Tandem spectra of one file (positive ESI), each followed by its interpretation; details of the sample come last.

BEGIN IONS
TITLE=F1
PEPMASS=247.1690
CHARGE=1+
247.169 100 C16H23O2+ precursor
187.148 48 C14H19+
119.085 35 C9H11+
105.070 34 C8H9+
147.117 32 C11H15+
211.148 27 C16H19+
133.101 18 C10H13+
81.070 17 C6H9+
229.159 14 C16H21O+
95.086 14 C7H11+
145.101 14 C11H13+
169.101 13 C13H13+
101.060 11 C5H9O2+
131.086 10 C10H11+
55.055 10 C4H7+
159.117 9 C12H15+
107.085 9 C8H11+
185.132 8 C14H17+
201.164 7 C15H21+
121.101 7 C9H13+
191.106 6 C12H15O2+
93.070 5 C7H9+
91.054 5 C7H7+
99.044 5 C5H7O2+
187.112 4 C13H15O+
183.117 4 C14H15+
173.096 4 C12H13O+
85.065 4 C5H9O+
END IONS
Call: The ion is C16H23O2+. Estimated probability 1.00. RT 5.1 min.

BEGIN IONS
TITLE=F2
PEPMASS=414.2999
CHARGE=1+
414.300 100 C26H40NO3+ precursor
76.039 81 C2H6NO2+
161.133 70 C12H17+
81.070 66 C6H9+
339.268 55 C24H35O+
158.081 51 C7H12NO3+
321.258 45 C24H33+
201.164 44 C15H21+
135.117 38 C10H15+
147.117 38 C11H15+
215.180 37 C16H23+
175.148 34 C13H19+
107.085 32 C8H11+
149.133 32 C11H17+
133.101 31 C10H13+
119.086 27 C9H11+
95.085 27 C7H11+
159.117 26 C12H15+
177.127 26 C12H17O+
93.070 25 C7H9+
109.101 25 C8H13+
145.101 24 C11H13+
121.101 23 C9H13+
105.070 23 C8H9+
211.148 22 C16H19+
163.148 20 C12H19+
189.163 19 C14H21+
185.132 18 C14H17+
END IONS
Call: Glycoursodeoxycholic acid, C26H43NO5, [M+H-2H2O]+, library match (level 2). SMILES CC(CCC(=O)NCC(=O)O)C1CCC2C3C(O)CC4CC(O)CCC4(C)C3CCC12C Alternative with the same formula: glycodeoxycholic acid (CC(CCC(=O)NCC(=O)O)C1CCC2C3CCC4CC(O)CCC4(C)C3CC(O)C12C). Compound class: Lipids and lipid-like molecules > Steroids and steroid derivatives. RT 4.5 min.

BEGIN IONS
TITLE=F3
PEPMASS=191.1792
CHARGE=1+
191.179 100 C14H23+ precursor
121.101 43 C9H13+
135.117 34 C10H15+
95.085 32 C7H11+
107.086 26 C8H11+
109.101 24 C8H13+
93.070 20 C7H9+
145.101 18
131.085 10
173.133 9
97.101 8 C7H13+
81.070 8 C6H9+
149.132 8 C11H17+
69.070 7 C5H9+
END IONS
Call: The ion is C14H23+. Estimated probability 1.00. RT 4.9 min.

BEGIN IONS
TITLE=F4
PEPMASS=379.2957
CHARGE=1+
361.285 100 C22H37N2O2+
72.081 45 C4H10N+
344.258 44 C22H34NO2+
379.296 26 C22H39N2O3+ precursor
81.070 17 C6H9+
290.212 13 C18H28NO2+
362.288 12
245.191 12 C17H25O+
163.076 11 C10H11O2+
67.055 11 C5H7+
273.184 10
95.085 5 C7H11+
175.075 5 C11H11O2+
147.081 5 C10H11O+
255.174 5
109.102 5 C8H13+
69.070 5 C5H9+
227.180 4
END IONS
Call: C22H39N2O3+; most likely C22H38N2O3 as [M+H]+. No structure assigned. Estimated probability 0.90. RT 4.6 min.

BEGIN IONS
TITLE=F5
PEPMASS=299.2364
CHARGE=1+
299.237 100 C21H31O+ precursor
281.226 31 C21H29+
121.101 20 C9H13+
135.117 17 C10H15+
109.101 16 C8H13+
147.117 15 C11H15+
159.117 14 C12H15+
107.086 14 C8H11+
133.101 13 C10H13+
119.086 11 C9H11+
95.086 11 C7H11+
161.132 11 C12H17+
81.070 10 C6H9+
93.070 10 C7H9+
149.132 6 C11H17+
145.102 6 C11H13+
173.132 6 C13H17+
253.195 5 C19H25+
157.102 5 C12H13+
131.085 5 C10H11+
271.206 5 C19H27O+
199.149 5 C15H19+
143.086 5 C11H11+
105.070 5 C8H9+
239.179 4 C18H23+
185.132 4 C14H17+
187.148 3 C14H19+
91.914 3
END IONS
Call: The ion is C21H31O+. Estimated probability 1.00. RT 4.9 min.

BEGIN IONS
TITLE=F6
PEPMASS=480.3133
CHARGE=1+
480.315 100 C27H46NO4S+ precursor
75.027 79 C3H7S+
307.241 63
325.252 51 C23H33O+
335.237 45 C24H31O+
353.247 30 C24H33O2+
81.070 29 C6H9+
251.179 28 C19H23+
269.189 26
107.086 26 C8H11+
159.116 25 C12H15+
197.132 25 C15H17+
95.085 16 C7H11+
109.101 16 C8H13+
211.148 15 C16H19+
105.070 15 C8H9+
147.117 14 C11H15+
145.101 13 C11H13+
199.148 13 C15H19+
237.163 13 C18H21+
93.070 12 C7H9+
157.101 11 C12H13+
185.131 11
317.227 11 C24H29+
462.303 11 C27H44NO3S+
223.148 11 C17H19+
213.164 10 C16H21+
119.085 10 C9H11+
END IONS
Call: C27H46NO4S+; most likely C27H45NO4S as [M+H]+. No structure assigned. Likely class: Steroids and steroid derivatives. Estimated probability 0.93. RT 4.7 min.
Chance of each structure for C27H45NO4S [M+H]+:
- CSCCNC(=O)C=CC(C)C1CCC2C3C(O)C(O)C4CC(O)CCC4(C)C3CCC12C (in silico) (0.11)
- CSCCNC(=O)CC=C(C)C1CCC2C3C(O)CC4CC(O)CCC4(C)C3CC(O)C12C (in silico) (0.04)
- not listed (0.85)

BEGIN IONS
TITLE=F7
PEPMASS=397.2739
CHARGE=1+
159.117 100 C12H15+
397.273 46 C26H37O3+ precursor
173.133 22 C13H17+
161.132 22 C12H17+
119.085 12 C9H11+
147.116 7 C11H15+
145.101 6 C11H13+
133.101 6 C10H13+
81.070 5 C6H9+
73.963 5
135.116 5 C10H15+
176.892 5
78.107 5
131.119 5
78.000 5
END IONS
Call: Best ion formula, uncertain: C26H37O3+. Estimated probability 0.53. RT 4.8 min.

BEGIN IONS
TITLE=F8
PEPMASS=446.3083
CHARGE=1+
75.027 100 C3H7S+
92.053 28 C3H10NS+
446.309 23 C27H44NO2S+ precursor
161.133 15 C12H17+
428.299 15 C27H42NOS+
337.252 12 C24H33O+
159.116 9 C12H15+
174.095 8 C8H16NOS+
319.242 7 C24H31+
398.305 7 C26H40NO2+
147.117 7 C11H15+
199.148 7 C15H19+
185.132 7 C14H17+
173.132 7 C13H17+
END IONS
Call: Best ion formula, uncertain: C27H44NO2S+. Estimated probability 0.72. RT 4.7 min.
Chance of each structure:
- CSCCNC(=O)CCC(C)C1CCC2C3C(O)C(O)C4CC(O)CCC4(C)C3CCC12C as [M+H-2H2O]+ (0.17)
- CSCCNC(=O)CCC(C)C1CCC2C3C(O)CC4CC(=O)CCC4(C)C3CCC12C as [M+H-H2O]+ (in silico) (0.06)
- not listed (0.77)

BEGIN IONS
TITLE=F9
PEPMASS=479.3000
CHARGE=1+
269.190 100 C19H25O+
251.179 41 C19H23+
287.200 38 C19H27O2+
305.211 33 C19H29O3+
479.301 12 C27H43O7+ precursor
241.195 11 C18H25+
270.193 10
95.085 5 C7H11+
75.027 5
425.270 4
END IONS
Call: C27H43O7+; most likely C27H42O7 as [M+H]+. No structure assigned. Likely class: Steroids and steroid derivatives. Estimated probability 0.98. RT 4.8 min.

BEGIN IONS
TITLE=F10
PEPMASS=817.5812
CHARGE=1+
355.263 100 C24H35O2+
373.274 48 C24H37O3+
159.117 17 C12H15+
337.252 14 C24H33O+
356.266 13
161.133 11 C12H17+
135.117 6 C10H15+
81.070 5 C6H9+
147.117 5 C11H15+
173.133 5 C13H17+
109.102 5 C8H13+
355.222 5
374.277 4
END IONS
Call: The ion is C48H81O10+. Estimated probability 1.00. RT 4.5 min.
Chance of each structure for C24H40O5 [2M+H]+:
- Muricholic acid, CC(CCC(=O)O)C1CCC2C3C(O)C(O)C4CC(O)CCC4(C)C3CCC12C (0.30)
- not listed (0.70)

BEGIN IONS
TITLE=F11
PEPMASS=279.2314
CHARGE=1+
81.070 100 C6H9+
95.086 98 C7H11+
279.232 78 C18H31O2+ precursor
67.055 71 C5H7+
109.101 38 C8H13+
121.101 23 C9H13+
113.096 21 C7H13O+
137.133 21 C10H17+
123.117 20 C9H15+
93.070 19 C7H9+
69.070 15 C5H9+
107.085 15 C8H11+
79.054 14 C6H7+
85.101 14 C6H13+
173.133 13
71.086 12 C5H11+
133.101 12 C10H13+
261.221 12 C18H29O+
135.117 11 C10H15+
149.133 8 C11H17+
105.070 7 C8H9+
83.086 6 C6H11+
151.148 6 C11H19+
147.117 6 C11H15+
131.086 5 C10H11+
159.117 5
187.148 5
96.089 5
END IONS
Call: The ion is C18H31O2+. Likely class: Fatty Acyls. Estimated probability 1.00. RT 4.6 min.

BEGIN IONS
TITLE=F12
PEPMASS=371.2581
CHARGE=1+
371.258 100 C24H35O3+ precursor
353.248 36 C24H33O2+
175.112 25 C12H15O+
157.102 22 C12H13+
135.117 15 C10H15+
159.117 14 C12H15+
81.070 13 C6H9+
335.238 12 C24H31O+
121.065 11 C8H9O+
95.086 11 C7H11+
133.101 10 C10H13+
177.127 10 C12H17O+
145.101 9 C11H13+
131.085 8 C10H11+
107.086 8 C8H11+
105.070 7 C8H9+
67.055 7 C5H7+
147.117 7 C11H15+
93.070 7 C7H9+
119.086 7 C9H11+
213.164 6 C16H21+
121.101 4 C9H13+
171.117 4 C13H15+
143.086 4 C11H11+
211.148 4 C16H19+
189.127 3
215.143 3
199.147 3 C15H19+
END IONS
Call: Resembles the [M+H-2H2O]+ spectrum of Muricholic acid (CC(CCC(=O)O)C1CCC2C3C(O)C(O)C4CC(O)CCC4(C)C3CCC12C, m/z 373.2737); the precursor differs by -H2. That gives C24H35O3+. The formula is firmer than the structure. RT 4.9 min.

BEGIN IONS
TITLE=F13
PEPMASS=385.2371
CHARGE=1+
385.237 100 C24H33O4+ precursor
367.227 21 C24H31O3+
216.114 8 C14H16O2+•
145.101 7 C11H13+
183.116 6 C14H15+
81.070 6 C6H9+
114.067 5
155.085 5 C12H11+
309.183 5
173.096 5 C12H13O+
97.065 5 C6H9O+
207.117 4 C16H15+
381.260 4
234.171 4
88.071 4
71.923 4
95.911 3
78.882 3
END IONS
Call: The ion is C24H33O4+. Estimated probability 0.96. RT 4.9 min.
Chance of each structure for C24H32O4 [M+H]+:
- CC(=O)CCC1(O)CCC2C3C4CC4C4=CC(=O)CCC4(C)C34OC4CC21C (0.13)
- CC12CCC(=O)C=C1C1CC1C1C2CCC2(O)C1C1CC1C2(C)CCC(=O)O (0.09)
- CC12CCC(=O)C=C1C1CC1C1C2CCC2(C)C1CC=CC2(O)CCC(=O)O (0.07)
- not listed (0.71)

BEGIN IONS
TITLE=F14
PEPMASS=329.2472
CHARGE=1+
255.211 100 C19H27+
329.247 99 C22H33O2+ precursor
161.132 56 C12H17+
147.117 37 C11H15+
135.117 33 C10H15+
173.132 32 C13H17+
175.148 31 C13H19+
121.101 24 C9H13+
107.086 23 C8H11+
145.101 23 C11H13+
109.101 21 C8H13+
119.085 21 C9H11+
159.117 21 C12H15+
149.133 20 C11H17+
133.101 20 C10H13+
81.070 17 C6H9+
193.122 17 C12H17O2+
95.085 17 C7H11+
105.070 15 C8H9+
311.236 15 C22H31O+
93.070 14 C7H9+
256.214 14
247.169 11 C16H23O2+
219.138 10 C14H19O2+
131.085 10 C10H11+
163.148 7 C12H19+
233.153 7 C15H21O2+
201.164 7 C15H21+
END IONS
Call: The ion is C22H33O2+. Likely class: Steroids and steroid derivatives. Estimated probability 1.00. RT 4.6 min.

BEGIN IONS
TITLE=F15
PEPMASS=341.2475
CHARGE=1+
341.247 100 C23H33O2+ precursor
213.164 14 C16H21+
159.117 14 C12H15+
281.226 13 C21H29+
171.117 12 C13H15+
323.236 9 C23H31O+
213.127 9 C15H17O+
119.086 8 C9H11+
199.148 8 C15H19+
133.101 8 C10H13+
161.132 8 C12H17+
107.085 8 C8H11+
145.101 8 C11H13+
185.132 7 C14H17+
109.101 7 C8H13+
81.070 7 C6H9+
121.101 7 C9H13+
173.133 7 C13H17+
105.070 7 C8H9+
147.117 6 C11H15+
95.086 6 C7H11+
279.209 6
157.101 6 C12H13+
131.085 5 C10H11+
197.133 5 C15H17+
231.138 3 C15H19O2+
135.116 3 C10H15+
93.070 3 C7H9+
END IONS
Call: The ion is C23H33O2+. Likely class: Steroids and steroid derivatives. Estimated probability 1.00. RT 4.6 min.

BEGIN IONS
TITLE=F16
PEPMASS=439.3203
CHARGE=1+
187.148 100 C14H19+
439.321 98 C29H43O3+ precursor
173.133 82 C13H17+
393.315 70
175.148 69 C13H19+
201.164 61 C15H21+
95.085 61 C7H11+
161.096 60 C11H13O+
119.086 60 C9H11+
159.117 56 C12H15+
121.101 54 C9H13+
161.133 53 C12H17+
145.101 53 C11H13+
109.101 47 C8H13+
147.117 45 C11H15+
233.153 45 C15H21O2+
107.085 42 C8H11+
189.128 40 C13H17O+
189.164 39 C14H21+
149.132 35 C11H17+
133.101 34 C10H13+
421.309 34 C29H41O2+
191.143 32 C13H19O+
163.148 31 C12H19+
177.164 29
199.148 29 C15H19+
203.180 29 C15H23+
185.133 25 C14H17+
END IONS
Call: Level 3: related to the [M+H]+ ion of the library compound, CC(=CCCC(C)C1CCC2(C)C3=CCC4C(C)(C)C(=O)CCC4(C)C3CCC12C)C(=O)O, with -CH4 (-16.0313 Da). Ion C29H43O3+, neutral C29H42O3. The scaffold is a hypothesis. RT 5.0 min.

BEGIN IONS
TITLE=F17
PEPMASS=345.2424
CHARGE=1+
327.232 100 C22H31O2+
345.242 84 C22H33O3+ precursor
135.117 81 C10H15+
159.117 67 C12H15+
121.101 64 C9H13+
253.195 59 C19H25+
95.086 48 C7H11+
107.085 47 C8H11+
149.133 46 C11H17+
81.070 45 C6H9+
105.070 41 C8H9+
161.133 41 C12H17+
133.102 40 C10H13+
147.117 39 C11H15+
271.206 35 C19H27O+
163.148 29 C12H19+
93.070 28 C7H9+
109.101 27 C8H13+
309.222 27 C22H29O+
145.101 26 C11H13+
119.086 22 C9H11+
299.237 22 C21H31O+
281.227 21 C21H29+
235.169 21 C15H23O2+
175.148 19 C13H19+
199.148 19 C15H19+
249.185 18 C16H25O2+
157.102 17 C12H13+
END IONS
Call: The ion is C22H33O3+. Estimated probability 1.00. RT 4.7 min.
Chance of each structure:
- Dinorhyocholic acid, CC(C(=O)O)C1CCC2C3C(O)C(O)C4CC(O)CCC4(C)C3CCC12C as [M+H-2H2O]+ (0.17)
- CC1C(=O)OC2CC3C4CCC5CC6OC6CC5(C)C4CCC3(C)C21 as [M+H]+ (0.09)
- CC1C(=O)OC2CC3C4CCC5CC(O)C(O)CC5(C)C4CCC3(C)C21 as [M+H-H2O]+ (0.07)
- CC(C(=O)O)C1CCC2C3CC(=O)C45CC4CCC5(C)C3CCC12C as [M+H]+ (0.04)
- CC1C(=O)OC2CC3C4CCC5CC(=O)CCC5(C)C4CCC3(C)C21 as [M+H]+ (0.04)
- not listed (0.59)

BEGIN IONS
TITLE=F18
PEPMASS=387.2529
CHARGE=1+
369.243 100 C24H33O3+
387.253 21 C24H35O4+ precursor
370.246 18
173.096 17 C12H13O+
175.111 13 C12H15O+
315.196 6 C20H27O3+
81.070 5 C6H9+
351.233 5 C24H31O2+
201.127 5 C14H17O+
333.223 4
119.085 4 C9H11+
145.101 4 C11H13+
END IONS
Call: The ion is C24H35O4+. Likely class: Steroids and steroid derivatives. Estimated probability 1.00. RT 4.8 min.

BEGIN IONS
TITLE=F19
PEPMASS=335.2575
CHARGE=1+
299.237 100 C21H31O+
281.226 74 C21H29+
147.116 60 C11H15+
109.101 53 C8H13+
107.086 48 C8H11+
149.133 47 C11H17+
317.250 46
135.117 44 C10H15+
159.117 41 C12H15+
161.133 35 C12H17+
81.070 33
93.070 33
95.086 32 C7H11+
133.101 32 C10H13+
121.101 31 C9H13+
185.132 30
255.211 25 C19H27+
119.085 23 C9H11+
105.070 19 C8H9+
157.101 12 C12H13+
173.132 12 C13H17+
123.117 11 C9H15+
145.101 11 C11H13+
69.034 11
175.148 10 C13H19+
67.055 9
300.239 9
151.112 9
END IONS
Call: Tentative: 11-Keto-pregnanediol (C21H34O3, [M+H]+), CC(O)C1CCC2C3CCC4CC(O)CCC4(C)C3C(=O)CC12C, or a close isomer. RT 4.9 min.

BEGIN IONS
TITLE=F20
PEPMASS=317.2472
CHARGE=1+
317.247 100 C21H33O2+ precursor
149.133 12 C11H17+
161.132 10 C12H17+
281.225 9 C21H29+
107.085 9 C8H11+
95.086 8 C7H11+
299.236 7
147.117 7 C11H15+
81.070 7 C6H9+
135.117 6 C10H15+
93.070 5 C7H9+
121.101 5 C9H13+
159.117 5 C12H15+
175.148 5 C13H19+
173.132 5 C13H17+
109.101 5 C8H13+
105.070 4 C8H9+
119.086 4 C9H11+
145.101 4 C11H13+
133.101 4 C10H13+
151.112 4 C10H15O+
187.148 3 C14H19+
85.065 3 C5H9O+
163.148 3 C12H19+
91.054 3 C7H7+
199.148 2 C15H19+
79.054 2 C6H7+
255.211 2 C19H27+
END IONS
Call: C21H33O2+; most likely C21H32O2 as [M+H]+. No structure assigned. Estimated probability 0.94. RT 5.1 min.
Chance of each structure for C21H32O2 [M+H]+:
- CC(=O)C1=CCC2C3CCC4CC(O)CCC4(C)C3CCC12C (0.30)
- CC(=O)C1CC(=O)C2C3CCC4CCCCC4(C)C3CCC12C (0.04)
- not listed (0.66)

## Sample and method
Organism: Rattus norvegicus
Mass spectrometer: Q Exactive
Preparation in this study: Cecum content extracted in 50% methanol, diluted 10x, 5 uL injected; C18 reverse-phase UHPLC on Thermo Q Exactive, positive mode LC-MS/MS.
This injection: material: cecum; setting: site MI; extract: 50% MeOH; method: C18 reverse phase, positive mode, Q Exactive
Dataset: CMI - SEED - Cecum Metabolomics
